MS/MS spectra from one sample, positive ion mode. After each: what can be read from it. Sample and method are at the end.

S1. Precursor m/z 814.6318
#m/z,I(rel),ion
86.097,0.18,C5H12N+
125.000,0.10,C2H6O4P+
184.074,1.00,C5H15NO4P+
814.634,0.07,C46H89NO8P+ precursor
Call: Fragments are those of a phosphatidylcholine. Mass fits PC 38:2, C46H88NO8P, as [M+H]+. Retention time: 645 s.

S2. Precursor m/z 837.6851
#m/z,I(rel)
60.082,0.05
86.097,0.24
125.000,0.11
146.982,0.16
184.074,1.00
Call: No annotation. Retention time: 646 s.

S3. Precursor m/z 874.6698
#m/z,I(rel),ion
86.097,0.21,C5H12N+
125.000,0.11,C2H6O4P+
184.074,1.00,C5H15NO4P+
874.671,0.06,C52H93NO7P+ precursor
Call: Level 3: PC O-44:7 | C52H92NO7P | [M+H]+. Retention time: 649 s.

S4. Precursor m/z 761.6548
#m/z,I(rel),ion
86.097,0.18,C5H12N+
125.000,0.10,C2H6O4P+
184.074,1.00,C5H15NO4P+
Call: SM 38:0;O2, C43H89N2O6P, [M+H]+; sphingomyelin by its class-specific fragments. Retention time: 650 s.

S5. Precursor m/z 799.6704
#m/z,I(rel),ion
86.097,0.18,C5H12N+
125.000,0.11,C2H6O4P+
184.074,1.00,C5H15NO4P+
Call: [M+H]+ of SM 41:2;O2, C46H91N2O6P (rule-based lipid annotation). Retention time: 651 s.

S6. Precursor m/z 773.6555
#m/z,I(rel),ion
86.097,0.17,C5H12N+
125.000,0.11,C2H6O4P+
184.074,1.00,C5H15NO4P+
Call: [M+H]+ of SM 39:1;O2, C44H89N2O6P (rule-based lipid annotation). Retention time: 653 s.

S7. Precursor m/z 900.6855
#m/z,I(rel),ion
86.097,0.18,C5H12N+
125.000,0.12,C2H6O4P+
184.074,1.00,C5H15NO4P+
900.692,0.07,C54H95NO7P+ precursor
Call: The ion is C54H95NO7P+. Estimated probability 0.93. Retention time: 653 s.

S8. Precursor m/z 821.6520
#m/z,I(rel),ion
86.097,0.41,C5H12N+
125.000,0.12,
146.982,0.11,C2H5NaO4P+
184.074,1.00,
638.585,0.21,
639.589,0.07,
762.577,0.09,
821.652,0.24,C46H91N2NaO6P+ precursor
Call: The ion is C46H91N2NaO6P+. Likely class: Sphingolipids. Estimated probability 0.94. Retention time: 653 s.

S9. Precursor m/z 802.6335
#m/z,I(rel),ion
60.082,0.04,C3H10N+
86.097,0.18,C5H12N+
125.000,0.11,C2H6O4P+
184.074,1.00,C5H15NO4P+
185.077,0.12,
Call: Level 3: PC 37:1 | C45H88NO8P | [M+H]+. Retention time: 653 s.

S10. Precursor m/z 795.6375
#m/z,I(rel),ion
71.074,0.15,
79.055,0.04,C6H7+
86.097,0.68,C5H12N+
146.982,0.68,C2H5NaO4P+
612.570,0.88,C39H75NNaO2+
613.574,0.16,
736.563,0.52,
737.567,0.05,
795.635,1.00,C44H89N2NaO6P+ precursor
Call: Likely formula C44H89N2O6P ([M+Na]+, ion C44H89N2NaO6P+). Estimated probability 0.94. Retention time: 653 s.

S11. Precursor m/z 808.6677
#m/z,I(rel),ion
81.070,0.04,C6H9+
86.097,0.21,
95.087,0.05,C7H11+
125.000,0.05,
184.074,1.00,
185.077,0.22,
250.253,0.05,
262.254,0.55,C18H32N+
264.269,0.75,C18H34N+
628.603,0.06,
711.214,0.05,
790.664,0.07,
Call: HexCer 42:3;O2, C48H89NO8, [M+H]+; hexosylceramide by its class-specific fragments. Retention time: 654 s.

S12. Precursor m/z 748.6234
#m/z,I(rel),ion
86.097,0.19,C5H12N+
125.000,0.10,C2H6O4P+
184.074,1.00,C5H15NO4P+
748.621,0.08,C42H87NO7P+ precursor
Call: ether phosphatidylcholine; PC O-34:0; C42H86NO7P; [M+H]+. Retention time: 655 s.

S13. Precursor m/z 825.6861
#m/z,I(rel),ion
86.097,0.17,C5H12N+
125.000,0.10,C2H6O4P+
184.074,1.00,C5H15NO4P+
Call: The ion is C48H94N2O6P+. Estimated probability 0.99. Retention time: 655 s.

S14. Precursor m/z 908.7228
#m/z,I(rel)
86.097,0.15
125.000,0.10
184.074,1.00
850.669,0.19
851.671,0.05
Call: Unassigned. Retention time: 657 s.

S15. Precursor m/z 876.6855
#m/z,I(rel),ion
86.097,0.19,C5H12N+
125.000,0.11,C2H6O4P+
184.074,1.00,C5H15NO4P+
876.686,0.08,C52H95NO7P+ precursor
Call: Lipid: PC O-44:6 (C52H94NO7P, [M+H]+). Retention time: 660 s.

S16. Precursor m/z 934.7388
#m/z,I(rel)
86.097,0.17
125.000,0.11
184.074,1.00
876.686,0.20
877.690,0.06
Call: No confident match or formula. Retention time: 660 s.

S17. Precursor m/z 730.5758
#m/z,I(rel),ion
55.055,0.06,C4H7+
57.071,0.07,C4H9+
67.055,0.15,C5H7+
69.071,0.18,C5H9+
79.055,0.05,C6H7+
81.071,0.14,C6H9+
83.086,0.15,C6H11+
92.090,0.04,
93.071,0.09,C7H9+
95.086,0.17,C7H11+
97.066,0.06,C6H9O+
97.102,0.09,C7H13+
107.086,0.08,C8H11+
109.102,0.08,C8H13+
121.102,0.11,C9H13+
135.118,0.09,C10H15+
294.317,0.10,C20H40N+
339.290,1.00,C21H39O3+
340.294,0.09,
392.293,0.32,C20H43NO4P+
589.558,0.08,C39H73O3+
Call: Lipid PE O-36:2 (C41H80NO7P, [M+H]+); chains and positions are not fixed. Estimated probability 0.93. Retention time: 662 s.

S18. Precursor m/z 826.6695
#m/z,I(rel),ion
86.097,0.16,C5H12N+
125.000,0.11,C2H6O4P+
184.074,1.00,C5H15NO4P+
826.667,0.07,C48H93NO7P+ precursor
Call: Lipid: PC O-40:3 (C48H92NO7P, [M+H]+). Retention time: 662 s.

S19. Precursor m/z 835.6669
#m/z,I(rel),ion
71.074,0.10,
81.071,0.03,C6H9+
86.097,0.68,C5H12N+
146.982,0.55,C2H5NaO4P+
264.269,0.04,C18H34N+
612.611,0.06,C42H78NO+
652.602,0.76,C42H79NNaO2+
653.604,0.15,
776.595,0.48,C44H84NNaO6P+ (C3H9N lost)
777.598,0.09,
835.667,1.00,C47H93N2NaO6P+ precursor
Call: Lipid SM 42:2;O2 (C47H93N2O6P, [M+Na]+); chains and positions are not fixed. Estimated probability 0.94. Retention time: 664 s.

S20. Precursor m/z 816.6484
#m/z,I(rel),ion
60.082,0.05,C3H10N+
86.097,0.22,C5H12N+
125.000,0.13,C2H6O4P+
184.074,1.00,C5H15NO4P+
185.077,0.21,
186.078,0.09,
Call: PC 38:1, C46H90NO8P, [M+H]+; phosphatidylcholine by its class-specific fragments. Retention time: 664 s.

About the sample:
Organism: Homo sapiens
Sample: material: plasma; method: positive mode (ESI+); extract: chloroform/methanol (2:1)
Dataset: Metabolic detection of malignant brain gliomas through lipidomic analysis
